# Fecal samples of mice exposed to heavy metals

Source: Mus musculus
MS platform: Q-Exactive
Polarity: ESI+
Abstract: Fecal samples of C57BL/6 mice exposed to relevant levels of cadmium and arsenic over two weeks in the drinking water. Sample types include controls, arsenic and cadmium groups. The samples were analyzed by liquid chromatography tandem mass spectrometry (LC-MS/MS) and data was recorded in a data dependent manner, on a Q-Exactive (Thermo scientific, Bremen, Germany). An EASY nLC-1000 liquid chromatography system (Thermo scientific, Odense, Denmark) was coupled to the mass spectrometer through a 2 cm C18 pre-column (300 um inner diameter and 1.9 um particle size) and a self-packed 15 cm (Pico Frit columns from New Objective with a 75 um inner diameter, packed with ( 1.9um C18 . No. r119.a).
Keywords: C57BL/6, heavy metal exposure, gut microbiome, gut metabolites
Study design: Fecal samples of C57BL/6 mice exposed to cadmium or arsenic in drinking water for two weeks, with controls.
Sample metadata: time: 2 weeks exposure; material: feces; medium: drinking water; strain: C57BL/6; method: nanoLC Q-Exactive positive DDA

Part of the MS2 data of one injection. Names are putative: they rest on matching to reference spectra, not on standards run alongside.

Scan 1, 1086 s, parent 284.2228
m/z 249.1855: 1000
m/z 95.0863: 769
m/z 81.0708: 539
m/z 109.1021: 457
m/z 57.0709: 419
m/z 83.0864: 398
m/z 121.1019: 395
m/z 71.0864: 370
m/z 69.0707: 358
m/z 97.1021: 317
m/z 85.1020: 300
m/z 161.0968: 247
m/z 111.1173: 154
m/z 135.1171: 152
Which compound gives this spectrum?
Likely formula C16H26O3 ([M+NH4]+, ion C16H30NO3+). Confidence 0.91.
Peak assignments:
57.0709 C4H9+
69.0707 C5H9+
71.0864 C5H11+
81.0708 C6H9+
83.0864 C6H11+
85.1020 C6H13+
95.0863 C7H11+
97.1021 C7H13+
109.1021 C8H13+
111.1173 C8H15+
121.1019 C9H13+
135.1171 C10H15+
249.1855 C16H25O2+ (loss of H2O + NH3)

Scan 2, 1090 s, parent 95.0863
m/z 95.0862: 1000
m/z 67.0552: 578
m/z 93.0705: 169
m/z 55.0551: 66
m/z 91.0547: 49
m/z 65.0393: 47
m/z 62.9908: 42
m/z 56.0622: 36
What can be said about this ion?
Ion formula C7H11+; adduct and structure open. Confidence 1.00.
Peak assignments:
55.0551 C4H7+ (loss of C3H4)
65.0393 C5H5+ (loss of C2H6)
67.0552 C5H7+ (loss of C2H4)
95.0862 precursor

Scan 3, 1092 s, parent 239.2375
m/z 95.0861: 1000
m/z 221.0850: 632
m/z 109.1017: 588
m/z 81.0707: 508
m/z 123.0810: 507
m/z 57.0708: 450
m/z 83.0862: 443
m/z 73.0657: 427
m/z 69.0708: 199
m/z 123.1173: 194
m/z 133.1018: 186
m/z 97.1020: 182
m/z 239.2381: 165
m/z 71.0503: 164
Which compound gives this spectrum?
Likely formula C16H30O ([M+H]+, ion C16H31O+). Confidence 0.91.
Peak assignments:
57.0708 C4H9+
69.0708 C5H9+
71.0503 C4H7O+
73.0657 C4H9O+
81.0707 C6H9+
83.0862 C6H11+
95.0861 C7H11+
97.1020 C7H13+
109.1017 C8H13+
123.1173 C9H15+
239.2381 precursor

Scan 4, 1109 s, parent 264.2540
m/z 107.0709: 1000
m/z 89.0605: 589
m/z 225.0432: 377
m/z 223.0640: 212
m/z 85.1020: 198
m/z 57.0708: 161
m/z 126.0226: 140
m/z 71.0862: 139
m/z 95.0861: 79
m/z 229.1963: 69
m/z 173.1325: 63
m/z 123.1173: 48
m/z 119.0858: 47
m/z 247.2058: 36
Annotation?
Ion formula C14H34NO3+; adduct and structure open. This ion alone may not settle the call. Confidence 0.94.
Peak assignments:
57.0708 C4H9+
71.0862 C5H11+
85.1020 C6H13+
95.0861 C7H11+
107.0709 C4H11O3+
123.1173 C9H15+

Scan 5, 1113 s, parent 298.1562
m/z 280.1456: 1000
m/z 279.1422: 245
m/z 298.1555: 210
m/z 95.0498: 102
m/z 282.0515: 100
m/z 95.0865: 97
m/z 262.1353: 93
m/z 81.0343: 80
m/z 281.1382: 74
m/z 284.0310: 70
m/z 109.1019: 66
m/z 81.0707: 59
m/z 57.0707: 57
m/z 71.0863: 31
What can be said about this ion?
Best formula C17H19N3O2 as [M+H]+; not identified further.
Peak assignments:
57.0707 C4H9+
81.0343 C5H5O+
81.0707 C6H9+
95.0498 C6H7O+
95.0865 C7H11+
109.1019 C8H13+
262.1353 C17H16N3+ (loss of 2 H2O)
280.1456 C17H18N3O+ (loss of H2O)
298.1555 precursor

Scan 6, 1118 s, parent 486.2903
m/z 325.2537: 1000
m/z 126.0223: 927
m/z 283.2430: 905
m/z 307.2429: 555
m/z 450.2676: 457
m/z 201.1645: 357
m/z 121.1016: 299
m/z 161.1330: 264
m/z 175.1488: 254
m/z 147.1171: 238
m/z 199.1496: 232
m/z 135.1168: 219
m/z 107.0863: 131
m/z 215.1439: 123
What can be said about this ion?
Level 3: C25H43NO6S | [M+H]+ | CC(CC(=O)NCCS(=O)(=O)O)C1CCC2C3C(O)CC4CC(O)CCC4(C)C3CCC12C or isomer.
Peak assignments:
107.0863 C8H11+
121.1016 C9H13+
126.0223 C2H8NO3S+
135.1168 C10H15+
147.1171 C11H15+
161.1330 C12H17+
175.1488 C13H19+
199.1496 C15H19+
201.1645 C15H21+
215.1439 C15H19O+
283.2430 C21H31+
307.2429 C23H31+
325.2537 C23H33O+
450.2676 C25H40NO4S+ (loss of 2 H2O)

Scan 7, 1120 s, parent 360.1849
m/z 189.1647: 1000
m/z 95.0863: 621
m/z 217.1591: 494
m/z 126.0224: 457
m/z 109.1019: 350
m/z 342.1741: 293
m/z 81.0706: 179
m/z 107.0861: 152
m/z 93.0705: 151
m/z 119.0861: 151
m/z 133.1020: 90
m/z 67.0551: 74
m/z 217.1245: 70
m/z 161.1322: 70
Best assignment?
Likely formula C17H29NO5S ([M+H]+, ion C17H30NO5S+). Confidence 0.74.
Peak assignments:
67.0551 C5H7+
81.0706 C6H9+
93.0705 C7H9+
95.0863 C7H11+
107.0861 C8H11+
109.1019 C8H13+
119.0861 C9H11+
126.0224 C2H8NO3S+
133.1020 C10H13+
189.1647 C14H21+
217.1245 C14H17O2+
217.1591 C15H21O+
342.1741 C17H28NO4S+ (loss of H2O)

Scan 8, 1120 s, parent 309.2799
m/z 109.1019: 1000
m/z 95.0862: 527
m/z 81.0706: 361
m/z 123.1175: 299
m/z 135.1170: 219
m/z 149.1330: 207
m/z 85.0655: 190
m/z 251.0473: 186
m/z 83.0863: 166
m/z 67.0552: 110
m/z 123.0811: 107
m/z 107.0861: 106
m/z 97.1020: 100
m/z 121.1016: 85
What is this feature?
Ion formula C20H37O2+; adduct and structure open. Confidence 1.00.
Peak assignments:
67.0552 C5H7+
81.0706 C6H9+
83.0863 C6H11+
85.0655 C5H9O+
95.0862 C7H11+
97.1020 C7H13+
107.0861 C8H11+
109.1019 C8H13+
121.1016 C9H13+
123.0811 C8H11O+
123.1175 C9H15+
135.1170 C10H15+
149.1330 C11H17+
